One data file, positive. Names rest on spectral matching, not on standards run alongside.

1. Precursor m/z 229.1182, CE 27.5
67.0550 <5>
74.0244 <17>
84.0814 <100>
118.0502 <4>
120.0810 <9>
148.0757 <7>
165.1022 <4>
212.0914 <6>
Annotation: Ion C10H17N2O4+, likely [M+H]+ of C10H16N2O4; structure open. Likely class: Carboxylic acids and derivatives.
Assigned peaks: 212.0914 = C10H14NO4+; 165.1022 = C9H13N2O+; 148.0757 = C9H10NO+; 120.0810 = C8H10N+; 84.0814 = C5H10N+; 74.0244 = C2H4NO2+; 67.0550 = C5H7+

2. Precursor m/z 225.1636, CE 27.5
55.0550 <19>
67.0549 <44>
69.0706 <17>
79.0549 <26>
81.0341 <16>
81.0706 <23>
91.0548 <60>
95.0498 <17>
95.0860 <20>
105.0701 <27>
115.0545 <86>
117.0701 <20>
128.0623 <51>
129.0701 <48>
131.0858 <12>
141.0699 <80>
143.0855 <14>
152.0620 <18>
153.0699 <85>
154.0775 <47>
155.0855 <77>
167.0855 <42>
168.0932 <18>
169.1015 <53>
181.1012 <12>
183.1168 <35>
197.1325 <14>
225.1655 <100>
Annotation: Ion formula C17H21+; adduct and structure open.
Assigned peaks: 225.1655 = C17H21+ precursor; 197.1325 = C15H17+; 183.1168 = C14H15+; 181.1012 = C14H13+; 169.1015 = C13H13+; 168.0932 = C13H12+•; 167.0855 = C13H11+; 155.0855 = C12H11+; 154.0775 = C12H10+•; 153.0699 = C12H9+; 143.0855 = C11H11+; 141.0699 = C11H9+; 131.0858 = C10H11+; 129.0701 = C10H9+; 128.0623 = C10H8+•; 117.0701 = C9H9+; 115.0545 = C9H7+; 105.0701 = C8H9+; 95.0860 = C7H11+; 91.0548 = C7H7+; 81.0706 = C6H9+; 79.0549 = C6H7+; 69.0706 = C5H9+; 67.0549 = C5H7+; 55.0550 = C4H7+

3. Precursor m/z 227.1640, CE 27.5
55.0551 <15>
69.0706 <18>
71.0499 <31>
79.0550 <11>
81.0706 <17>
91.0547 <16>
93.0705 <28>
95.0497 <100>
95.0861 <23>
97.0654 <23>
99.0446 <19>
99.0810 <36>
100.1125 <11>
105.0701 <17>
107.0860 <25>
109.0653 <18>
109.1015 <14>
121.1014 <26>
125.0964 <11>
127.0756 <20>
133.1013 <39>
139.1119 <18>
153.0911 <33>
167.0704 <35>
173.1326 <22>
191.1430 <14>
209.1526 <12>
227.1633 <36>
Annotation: Ion C13H23O3+, likely [M+H]+ of C13H22O3; structure open.
Assigned peaks: 227.1633 = C13H23O3+ precursor; 191.1430 = C13H19O+; 173.1326 = C13H17+; 153.0911 = C9H13O2+; 139.1119 = C9H15O+; 133.1013 = C10H13+; 127.0756 = C7H11O2+; 125.0964 = C8H13O+; 121.1014 = C9H13+; 109.1015 = C8H13+; 109.0653 = C7H9O+; 107.0860 = C8H11+; 105.0701 = C8H9+; 99.0810 = C6H11O+; 99.0446 = C5H7O2+; 97.0654 = C6H9O+; 95.0861 = C7H11+; 95.0497 = C6H7O+; 93.0705 = C7H9+; 91.0547 = C7H7+; 81.0706 = C6H9+; 79.0550 = C6H7+; 71.0499 = C4H7O+; 69.0706 = C5H9+; 55.0551 = C4H7+

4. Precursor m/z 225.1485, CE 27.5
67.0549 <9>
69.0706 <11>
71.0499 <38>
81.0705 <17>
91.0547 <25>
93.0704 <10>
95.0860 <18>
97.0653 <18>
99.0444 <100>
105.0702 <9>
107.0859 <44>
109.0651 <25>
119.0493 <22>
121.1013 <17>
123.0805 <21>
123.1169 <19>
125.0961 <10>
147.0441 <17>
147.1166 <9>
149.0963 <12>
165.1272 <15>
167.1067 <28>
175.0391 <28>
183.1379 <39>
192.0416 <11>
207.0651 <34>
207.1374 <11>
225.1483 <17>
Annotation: Ion formula C13H21O3+; adduct and structure open.
Assigned peaks: 225.1483 = C13H21O3+ precursor; 207.1374 = C13H19O2+; 183.1379 = C11H19O2+; 167.1067 = C10H15O2+; 165.1272 = C11H17O+; 149.0963 = C10H13O+; 147.1166 = C11H15+; 125.0961 = C8H13O+; 123.1169 = C9H15+; 123.0805 = C8H11O+; 121.1013 = C9H13+; 119.0493 = C8H7O+; 109.0651 = C7H9O+; 107.0859 = C8H11+; 105.0702 = C8H9+; 99.0444 = C5H7O2+; 97.0653 = C6H9O+; 95.0860 = C7H11+; 93.0704 = C7H9+; 91.0547 = C7H7+; 81.0705 = C6H9+; 71.0499 = C4H7O+; 69.0706 = C5H9+; 67.0549 = C5H7+

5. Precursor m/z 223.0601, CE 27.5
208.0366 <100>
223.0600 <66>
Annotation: Ion C11H11O5+, likely [M+H]+ of C11H10O5; structure open. Likely class: Benzopyrans.
Assigned peaks: 223.0600 = C11H11O5+ precursor; 208.0366 = C10H8O5+•

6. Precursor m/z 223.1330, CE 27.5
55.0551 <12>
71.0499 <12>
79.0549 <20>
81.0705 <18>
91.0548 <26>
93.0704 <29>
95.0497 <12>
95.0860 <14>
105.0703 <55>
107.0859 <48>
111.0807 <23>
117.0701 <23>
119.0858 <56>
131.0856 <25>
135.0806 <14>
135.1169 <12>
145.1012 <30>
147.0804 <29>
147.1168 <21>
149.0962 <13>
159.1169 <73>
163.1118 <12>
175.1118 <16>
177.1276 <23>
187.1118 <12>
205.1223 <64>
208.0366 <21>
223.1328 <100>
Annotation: Ion C13H19O3+, likely [M+H]+ of C13H18O3; structure open.
Assigned peaks: 223.1328 = C13H19O3+ precursor; 205.1223 = C13H17O2+; 187.1118 = C13H15O+; 177.1276 = C12H17O+; 175.1118 = C12H15O+; 163.1118 = C11H15O+; 159.1169 = C12H15+; 149.0962 = C10H13O+; 147.1168 = C11H15+; 147.0804 = C10H11O+; 145.1012 = C11H13+; 135.1169 = C10H15+; 135.0806 = C9H11O+; 131.0856 = C10H11+; 119.0858 = C9H11+; 117.0701 = C9H9+; 111.0807 = C7H11O+; 107.0859 = C8H11+; 105.0703 = C8H9+; 95.0860 = C7H11+; 95.0497 = C6H7O+; 93.0704 = C7H9+; 91.0548 = C7H7+; 81.0705 = C6H9+; 79.0549 = C6H7+; 71.0499 = C4H7O+; 55.0551 = C4H7+

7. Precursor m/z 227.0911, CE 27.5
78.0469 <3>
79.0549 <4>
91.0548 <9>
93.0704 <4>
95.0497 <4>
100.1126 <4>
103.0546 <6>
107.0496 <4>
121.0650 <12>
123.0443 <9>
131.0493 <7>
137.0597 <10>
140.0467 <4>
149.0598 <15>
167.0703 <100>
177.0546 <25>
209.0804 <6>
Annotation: Ion C11H15O5+, likely [M+H]+ of C11H14O5; structure open.
Assigned peaks: 209.0804 = C11H13O4+; 177.0546 = C10H9O3+; 167.0703 = C9H11O3+; 149.0598 = C9H9O2+; 137.0597 = C8H9O2+; 131.0493 = C9H7O+; 123.0443 = C7H7O2+; 121.0650 = C8H9O+; 103.0546 = C8H7+; 93.0704 = C7H9+; 91.0548 = C7H7+

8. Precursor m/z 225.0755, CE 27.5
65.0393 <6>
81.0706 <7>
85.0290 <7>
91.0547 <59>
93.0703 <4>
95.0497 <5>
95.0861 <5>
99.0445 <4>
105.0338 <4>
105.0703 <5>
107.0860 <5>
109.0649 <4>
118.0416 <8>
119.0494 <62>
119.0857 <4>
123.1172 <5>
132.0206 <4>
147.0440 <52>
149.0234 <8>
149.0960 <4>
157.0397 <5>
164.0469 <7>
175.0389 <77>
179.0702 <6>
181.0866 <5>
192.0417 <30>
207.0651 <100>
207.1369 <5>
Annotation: Neutral formula C11H12O5 ([M+H]+); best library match Sinapic acid, SMILES COc1cc(C=CC(=O)O)cc(OC)c1O.
Assigned peaks: 207.0651 = C11H11O4+; 192.0417 = C10H8O4+•; 181.0866 = C10H13O3+; 179.0702 = C10H11O3+; 175.0389 = C10H7O3+; 149.0234 = C8H5O3+; 147.0440 = C9H7O2+ coumaroyl acylium; 119.0494 = C8H7O+; 95.0497 = C6H7O+; 91.0547 = C7H7+ benzyl/tropylium; 65.0393 = C5H5+

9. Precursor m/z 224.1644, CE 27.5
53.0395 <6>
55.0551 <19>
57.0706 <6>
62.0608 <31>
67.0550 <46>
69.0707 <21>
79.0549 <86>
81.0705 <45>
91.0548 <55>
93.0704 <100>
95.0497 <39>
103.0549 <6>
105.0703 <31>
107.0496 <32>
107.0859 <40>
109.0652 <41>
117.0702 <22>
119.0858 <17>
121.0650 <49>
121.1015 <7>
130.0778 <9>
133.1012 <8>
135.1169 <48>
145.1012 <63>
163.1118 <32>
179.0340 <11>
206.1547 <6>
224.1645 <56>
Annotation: Ion C13H22NO2+, likely [M+H]+ of C13H21NO2; structure open.
Assigned peaks: 224.1645 = C13H22NO2+ precursor; 206.1547 = C13H20NO+; 163.1118 = C11H15O+; 145.1012 = C11H13+; 135.1169 = C10H15+; 133.1012 = C10H13+; 121.1015 = C9H13+; 121.0650 = C8H9O+; 119.0858 = C9H11+; 117.0702 = C9H9+; 109.0652 = C7H9O+; 107.0859 = C8H11+; 107.0496 = C7H7O+; 105.0703 = C8H9+; 103.0549 = C8H7+; 95.0497 = C6H7O+; 93.0704 = C7H9+; 91.0548 = C7H7+; 81.0705 = C6H9+; 79.0549 = C6H7+; 69.0707 = C5H9+; 67.0550 = C5H7+; 62.0608 = C2H8NO+; 57.0706 = C4H9+; 55.0551 = C4H7+; 53.0395 = C4H5+

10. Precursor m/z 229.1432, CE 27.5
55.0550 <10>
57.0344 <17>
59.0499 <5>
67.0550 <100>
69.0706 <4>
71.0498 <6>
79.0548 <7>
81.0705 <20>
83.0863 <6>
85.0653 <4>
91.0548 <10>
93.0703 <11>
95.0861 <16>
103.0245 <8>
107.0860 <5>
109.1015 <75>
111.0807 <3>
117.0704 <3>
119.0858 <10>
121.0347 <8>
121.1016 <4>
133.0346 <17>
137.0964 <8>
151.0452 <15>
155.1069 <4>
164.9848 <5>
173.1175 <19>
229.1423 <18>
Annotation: Ion C12H21O4+, likely [M+H]+ of C12H20O4; structure open.
Assigned peaks: 229.1423 = C12H21O4+ precursor; 173.1175 = C9H17O3+; 137.0964 = C9H13O+; 119.0858 = C9H11+; 109.1015 = C8H13+; 107.0860 = C8H11+; 95.0861 = C7H11+; 93.0703 = C7H9+; 91.0548 = C7H7+; 85.0653 = C5H9O+; 83.0863 = C6H11+; 81.0705 = C6H9+; 79.0548 = C6H7+; 71.0498 = C4H7O+; 69.0706 = C5H9+; 67.0550 = C5H7+; 59.0499 = C3H7O+; 57.0344 = C3H5O+; 55.0550 = C4H7+

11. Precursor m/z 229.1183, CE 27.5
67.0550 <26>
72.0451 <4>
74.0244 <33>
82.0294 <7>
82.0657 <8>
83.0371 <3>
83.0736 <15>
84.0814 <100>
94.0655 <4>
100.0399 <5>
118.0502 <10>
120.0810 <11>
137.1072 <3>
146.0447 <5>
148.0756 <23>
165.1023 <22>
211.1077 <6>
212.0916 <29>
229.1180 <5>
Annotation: Ion C10H17N2O4+, likely [M+H]+ of C10H16N2O4; structure open.
Assigned peaks: 229.1180 = C10H17N2O4+ precursor; 212.0916 = C10H14NO4+; 211.1077 = C10H15N2O3+; 165.1023 = C9H13N2O+; 148.0756 = C9H10NO+; 146.0447 = C5H8NO4+; 120.0810 = C8H10N+; 118.0502 = C4H8NO3+; 100.0399 = C4H6NO2+; 94.0655 = C6H8N+; 84.0814 = C5H10N+; 82.0657 = C5H8N+; 82.0294 = C4H4NO+; 74.0244 = C2H4NO2+; 72.0451 = C3H6NO+; 67.0550 = C5H7+

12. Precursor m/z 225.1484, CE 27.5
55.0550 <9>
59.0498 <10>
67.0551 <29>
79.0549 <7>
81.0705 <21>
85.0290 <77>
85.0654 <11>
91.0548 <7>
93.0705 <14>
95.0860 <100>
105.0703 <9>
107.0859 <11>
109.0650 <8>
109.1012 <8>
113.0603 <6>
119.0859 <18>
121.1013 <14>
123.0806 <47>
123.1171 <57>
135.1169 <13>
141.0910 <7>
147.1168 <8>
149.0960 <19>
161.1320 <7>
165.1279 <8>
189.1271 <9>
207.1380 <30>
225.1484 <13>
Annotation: Ion C13H21O3+, likely [M+H]+ of C13H20O3; structure open.
Assigned peaks: 225.1484 = C13H21O3+ precursor; 207.1380 = C13H19O2+; 189.1271 = C13H17O+; 165.1279 = C11H17O+; 161.1320 = C12H17+; 149.0960 = C10H13O+; 147.1168 = C11H15+; 141.0910 = C8H13O2+; 135.1169 = C10H15+; 123.1171 = C9H15+; 123.0806 = C8H11O+; 121.1013 = C9H13+; 119.0859 = C9H11+; 113.0603 = C6H9O2+; 109.1012 = C8H13+; 109.0650 = C7H9O+; 107.0859 = C8H11+; 105.0703 = C8H9+; 95.0860 = C7H11+; 93.0705 = C7H9+; 91.0548 = C7H7+; 85.0654 = C5H9O+; 85.0290 = C4H5O2+; 81.0705 = C6H9+; 79.0549 = C6H7+; 67.0551 = C5H7+; 59.0498 = C3H7O+; 55.0550 = C4H7+

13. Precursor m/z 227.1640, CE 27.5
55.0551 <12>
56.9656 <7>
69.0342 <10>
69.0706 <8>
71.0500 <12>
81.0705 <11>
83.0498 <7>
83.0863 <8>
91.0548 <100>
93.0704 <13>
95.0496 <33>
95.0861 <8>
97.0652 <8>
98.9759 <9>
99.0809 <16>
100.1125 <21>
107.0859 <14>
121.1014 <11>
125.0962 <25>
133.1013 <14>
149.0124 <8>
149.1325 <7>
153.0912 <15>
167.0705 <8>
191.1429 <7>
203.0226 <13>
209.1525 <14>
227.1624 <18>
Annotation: Ion C13H23O3+, likely [M+H]+ of C13H22O3; structure open.
Assigned peaks: 227.1624 = C13H23O3+ precursor; 191.1429 = C13H19O+; 153.0912 = C9H13O2+; 149.1325 = C11H17+; 133.1013 = C10H13+; 125.0962 = C8H13O+; 121.1014 = C9H13+; 107.0859 = C8H11+; 99.0809 = C6H11O+; 97.0652 = C6H9O+; 95.0861 = C7H11+; 95.0496 = C6H7O+; 93.0704 = C7H9+; 91.0548 = C7H7+; 83.0863 = C6H11+; 83.0498 = C5H7O+; 81.0705 = C6H9+; 71.0500 = C4H7O+; 69.0706 = C5H9+; 69.0342 = C4H5O+; 55.0551 = C4H7+

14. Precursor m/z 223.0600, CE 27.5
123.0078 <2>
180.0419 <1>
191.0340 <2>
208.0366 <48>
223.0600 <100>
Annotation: Ion C11H11O5+, likely [M+H]+ of C11H10O5; structure open.
Assigned peaks: 223.0600 = C11H11O5+ precursor; 208.0366 = C10H8O5+•

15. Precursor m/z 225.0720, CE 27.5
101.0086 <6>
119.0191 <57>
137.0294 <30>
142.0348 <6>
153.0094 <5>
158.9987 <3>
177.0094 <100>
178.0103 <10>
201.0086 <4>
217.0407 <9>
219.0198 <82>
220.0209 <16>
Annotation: Unknown.

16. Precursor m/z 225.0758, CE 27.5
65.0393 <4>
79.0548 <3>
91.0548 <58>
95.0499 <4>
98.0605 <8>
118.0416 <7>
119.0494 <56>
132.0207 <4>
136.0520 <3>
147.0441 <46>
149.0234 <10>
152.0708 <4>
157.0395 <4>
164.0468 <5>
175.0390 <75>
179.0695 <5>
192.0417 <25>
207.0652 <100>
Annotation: [M+H]+ of Sinapic acid (C11H12O5); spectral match. COc1cc(C=CC(=O)O)cc(OC)c1O.
Assigned peaks: 207.0652 = C11H11O4+; 192.0417 = C10H8O4+•; 179.0695 = C10H11O3+; 175.0390 = C10H7O3+; 149.0234 = C8H5O3+; 147.0441 = C9H7O2+ coumaroyl acylium; 119.0494 = C8H7O+; 95.0499 = C6H7O+; 91.0548 = C7H7+ benzyl/tropylium; 65.0393 = C5H5+

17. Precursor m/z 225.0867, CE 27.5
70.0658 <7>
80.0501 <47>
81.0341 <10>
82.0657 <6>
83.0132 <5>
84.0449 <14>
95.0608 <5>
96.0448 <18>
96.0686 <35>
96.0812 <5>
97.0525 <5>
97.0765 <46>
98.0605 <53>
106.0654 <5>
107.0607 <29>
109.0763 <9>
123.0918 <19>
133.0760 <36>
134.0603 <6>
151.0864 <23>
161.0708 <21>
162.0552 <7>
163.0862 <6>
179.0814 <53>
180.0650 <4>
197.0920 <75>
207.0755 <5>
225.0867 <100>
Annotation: Ion C10H13N2O4+, likely [M+H]+ of C10H12N2O4; structure open.
Assigned peaks: 225.0867 = C10H13N2O4+ precursor; 197.0920 = C9H13N2O3+; 180.0650 = C9H10NO3+; 179.0814 = C9H11N2O2+; 163.0862 = C9H11N2O+; 162.0552 = C9H8NO2+; 161.0708 = C9H9N2O+; 151.0864 = C8H11N2O+; 134.0603 = C8H8NO+; 133.0760 = C8H9N2+; 123.0918 = C7H11N2+; 109.0763 = C6H9N2+; 107.0607 = C6H7N2+; 106.0654 = C7H8N+; 98.0605 = C5H8NO+; 97.0765 = C5H9N2+; 96.0812 = C6H10N+; 96.0448 = C5H6NO+; 95.0608 = C5H7N2+; 84.0449 = C4H6NO+; 83.0132 = C4H3O2+; 82.0657 = C5H8N+; 81.0341 = C5H5O+; 80.0501 = C5H6N+; 70.0658 = C4H8N+

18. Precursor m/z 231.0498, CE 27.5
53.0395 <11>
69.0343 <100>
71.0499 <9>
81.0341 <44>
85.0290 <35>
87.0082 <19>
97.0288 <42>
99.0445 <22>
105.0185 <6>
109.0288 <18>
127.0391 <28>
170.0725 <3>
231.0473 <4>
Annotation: Ion formula C9H11O7+; adduct and structure open.
Structure candidates, most likely first: O=C(O)CC(=O)OCC1OC(O)C(O)C(O)C1O as [M+H-2H2O]+: 44%; O=C1CC(=O)OC2C(O)C(O)OC(CO1)C2O as [M+H-H2O]+: 5%; other: 51%
Assigned peaks: 127.0391 = C6H7O3+; 109.0288 = C6H5O2+; 105.0185 = C3H5O4+; 99.0445 = C5H7O2+; 97.0288 = C5H5O2+; 87.0082 = C3H3O3+; 85.0290 = C4H5O2+; 81.0341 = C5H5O+; 71.0499 = C4H7O+; 69.0343 = C4H5O+; 53.0395 = C4H5+

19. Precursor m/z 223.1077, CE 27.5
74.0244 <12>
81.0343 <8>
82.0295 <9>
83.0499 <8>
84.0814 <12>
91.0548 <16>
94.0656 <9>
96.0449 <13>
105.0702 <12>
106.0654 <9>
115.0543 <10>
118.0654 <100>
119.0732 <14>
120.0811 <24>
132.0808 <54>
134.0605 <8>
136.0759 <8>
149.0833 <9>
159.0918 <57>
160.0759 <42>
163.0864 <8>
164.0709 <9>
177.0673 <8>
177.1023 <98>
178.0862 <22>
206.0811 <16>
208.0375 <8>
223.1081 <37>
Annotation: Ion C11H15N2O3+, likely [M+H]+ of C11H14N2O3; structure open.
Assigned peaks: 223.1081 = C11H15N2O3+ precursor; 206.0811 = C11H12NO3+; 178.0862 = C10H12NO2+; 177.1023 = C10H13N2O+; 164.0709 = C9H10NO2+; 163.0864 = C9H11N2O+; 160.0759 = C10H10NO+; 159.0918 = C10H11N2+; 136.0759 = C8H10NO+; 134.0605 = C8H8NO+; 132.0808 = C9H10N+; 120.0811 = C8H10N+; 119.0732 = C8H9N+•; 118.0654 = C8H8N+; 115.0543 = C9H7+; 106.0654 = C7H8N+; 105.0702 = C8H9+; 96.0449 = C5H6NO+; 94.0656 = C6H8N+; 91.0548 = C7H7+; 84.0814 = C5H10N+; 83.0499 = C5H7O+; 82.0295 = C4H4NO+; 81.0343 = C5H5O+; 74.0244 = C2H4NO2+

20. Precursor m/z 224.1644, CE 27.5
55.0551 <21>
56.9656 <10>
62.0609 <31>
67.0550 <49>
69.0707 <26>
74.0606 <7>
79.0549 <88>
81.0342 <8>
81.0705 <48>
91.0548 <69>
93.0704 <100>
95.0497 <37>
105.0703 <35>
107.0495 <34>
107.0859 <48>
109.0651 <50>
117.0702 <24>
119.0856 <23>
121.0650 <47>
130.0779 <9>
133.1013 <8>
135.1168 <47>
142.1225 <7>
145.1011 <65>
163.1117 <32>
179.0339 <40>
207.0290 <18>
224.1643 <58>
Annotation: Ion C13H22NO2+, likely [M+H]+ of C13H21NO2; structure open.
Assigned peaks: 224.1643 = C13H22NO2+ precursor; 163.1117 = C11H15O+; 145.1011 = C11H13+; 142.1225 = C8H16NO+; 135.1168 = C10H15+; 133.1013 = C10H13+; 121.0650 = C8H9O+; 119.0856 = C9H11+; 117.0702 = C9H9+; 109.0651 = C7H9O+; 107.0859 = C8H11+; 107.0495 = C7H7O+; 105.0703 = C8H9+; 95.0497 = C6H7O+; 93.0704 = C7H9+; 91.0548 = C7H7+; 81.0705 = C6H9+; 81.0342 = C5H5O+; 79.0549 = C6H7+; 74.0606 = C3H8NO+; 69.0707 = C5H9+; 67.0550 = C5H7+; 62.0609 = C2H8NO+; 55.0551 = C4H7+

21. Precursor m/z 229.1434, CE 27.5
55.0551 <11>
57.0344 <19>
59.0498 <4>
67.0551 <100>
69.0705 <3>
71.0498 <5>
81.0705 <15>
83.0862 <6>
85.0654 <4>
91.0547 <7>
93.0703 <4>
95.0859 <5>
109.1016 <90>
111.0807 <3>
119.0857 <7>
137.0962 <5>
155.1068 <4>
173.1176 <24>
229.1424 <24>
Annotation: Ion C12H21O4+, likely [M+H]+ of C12H20O4; structure open.
Assigned peaks: 229.1424 = C12H21O4+ precursor; 173.1176 = C9H17O3+; 137.0962 = C9H13O+; 119.0857 = C9H11+; 109.1016 = C8H13+; 95.0859 = C7H11+; 93.0703 = C7H9+; 91.0547 = C7H7+; 85.0654 = C5H9O+; 83.0862 = C6H11+; 81.0705 = C6H9+; 71.0498 = C4H7O+; 67.0551 = C5H7+; 59.0498 = C3H7O+; 57.0344 = C3H5O+; 55.0551 = C4H7+

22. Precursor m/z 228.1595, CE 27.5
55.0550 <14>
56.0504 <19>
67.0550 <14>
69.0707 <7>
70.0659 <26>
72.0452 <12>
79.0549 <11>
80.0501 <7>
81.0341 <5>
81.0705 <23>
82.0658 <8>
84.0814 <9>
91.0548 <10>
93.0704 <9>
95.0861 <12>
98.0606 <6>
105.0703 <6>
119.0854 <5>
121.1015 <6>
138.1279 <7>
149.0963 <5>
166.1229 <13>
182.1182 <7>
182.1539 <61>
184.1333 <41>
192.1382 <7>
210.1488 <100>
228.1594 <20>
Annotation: Ion formula C12H22NO3+; adduct and structure open.
Assigned peaks: 228.1594 = C12H22NO3+ precursor; 210.1488 = C12H20NO2+; 192.1382 = C12H18NO+; 184.1333 = C10H18NO2+; 182.1539 = C11H20NO+; 182.1182 = C10H16NO2+; 166.1229 = C10H16NO+; 149.0963 = C10H13O+; 138.1279 = C9H16N+; 121.1015 = C9H13+; 119.0854 = C9H11+; 105.0703 = C8H9+; 98.0606 = C5H8NO+; 95.0861 = C7H11+; 93.0704 = C7H9+; 91.0548 = C7H7+; 84.0814 = C5H10N+; 82.0658 = C5H8N+; 81.0705 = C6H9+; 81.0341 = C5H5O+; 80.0501 = C5H6N+; 79.0549 = C6H7+; 72.0452 = C3H6NO+; 70.0659 = C4H8N+; 69.0707 = C5H9+; 67.0550 = C5H7+; 56.0504 = C3H6N+; 55.0550 = C4H7+

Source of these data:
Organism listed for the study: Hemerocallis fulva
MS platform: Q Exactive
Project: Reference metabolome of Hemerocallis fulva, several tissues, redundant spectra removed
